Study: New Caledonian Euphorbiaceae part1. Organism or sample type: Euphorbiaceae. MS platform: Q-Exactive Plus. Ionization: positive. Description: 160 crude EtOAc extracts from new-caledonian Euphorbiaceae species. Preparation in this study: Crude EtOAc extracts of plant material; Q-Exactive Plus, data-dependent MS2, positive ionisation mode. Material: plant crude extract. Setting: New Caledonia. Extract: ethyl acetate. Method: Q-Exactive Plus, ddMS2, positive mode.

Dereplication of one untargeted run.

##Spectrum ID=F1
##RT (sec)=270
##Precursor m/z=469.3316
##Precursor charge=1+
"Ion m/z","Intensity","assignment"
"69.070","18","C5H9+"
"81.070","34","C6H9+"
"93.070","33","C7H9+"
"95.086","72","C7H11+"
"105.070","34","C8H9+"
"107.086","65","C8H11+"
"109.101","48","C8H13+"
"119.086","56","C9H11+"
"121.101","72",""
"123.117","33",""
"133.101","45",""
"135.117","87",""
"145.101","19",""
"147.117","44",""
"149.133","54","C11H17+"
"159.117","21",""
"161.133","34","C12H17+"
"163.148","48","C12H19+"
"173.132","24","C13H17+"
"175.148","35","C13H19+"
"187.148","26","C14H19+"
"189.164","100","C14H21+"
"191.180","33",""
"199.149","18","C15H19+"
"201.163","30",""
"203.179","38",""
"233.154","23",""
"423.330","17","C29H43O2+ loss of CH2O2"
$$$$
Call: Level 3: C30H44O4 | [M+H]+ | CC12CCC3(C)CCC(C)(C(=O)O)CC3=C1CC(=O)C1C3(C)CCC(=O)C(C)(C)C3CCC12C or isomer

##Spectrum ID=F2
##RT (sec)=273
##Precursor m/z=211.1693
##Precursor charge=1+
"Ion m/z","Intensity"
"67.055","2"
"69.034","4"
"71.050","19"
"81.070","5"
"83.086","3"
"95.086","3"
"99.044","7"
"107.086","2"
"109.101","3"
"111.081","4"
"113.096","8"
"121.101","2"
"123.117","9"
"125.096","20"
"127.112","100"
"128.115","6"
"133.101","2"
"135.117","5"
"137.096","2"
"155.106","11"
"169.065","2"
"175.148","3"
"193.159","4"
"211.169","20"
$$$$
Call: No confident match or formula.

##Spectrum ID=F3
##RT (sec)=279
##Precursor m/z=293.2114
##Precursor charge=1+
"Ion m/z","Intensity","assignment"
"55.055","24","C4H7+"
"67.055","43","C5H7+"
"69.071","31","C5H9+"
"79.055","30","C6H7+"
"81.070","100","C6H9+"
"83.086","22","C6H11+"
"91.055","24","C7H7+"
"93.070","41","C7H9+"
"95.050","25","C6H7O+"
"95.086","55","C7H11+"
"97.065","14","C6H9O+"
"105.070","37","C8H9+"
"107.086","45","C8H11+"
"109.065","41","C7H9O+"
"109.102","39","C8H13+"
"119.086","40","C9H11+"
"121.101","28",""
"123.081","18","C8H11O+"
"125.096","13","C8H13O+"
"131.086","18","C10H11+"
"133.101","39",""
"135.117","14",""
"137.096","18","C9H13O+"
"145.101","21",""
"147.117","26",""
"149.096","21","C10H13O+"
"159.117","15",""
"275.201","28","C18H27O2+ loss of H2O"
$$$$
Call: C18H30O4, seen as [M+H-H2O]+: FA 18:3;O2.
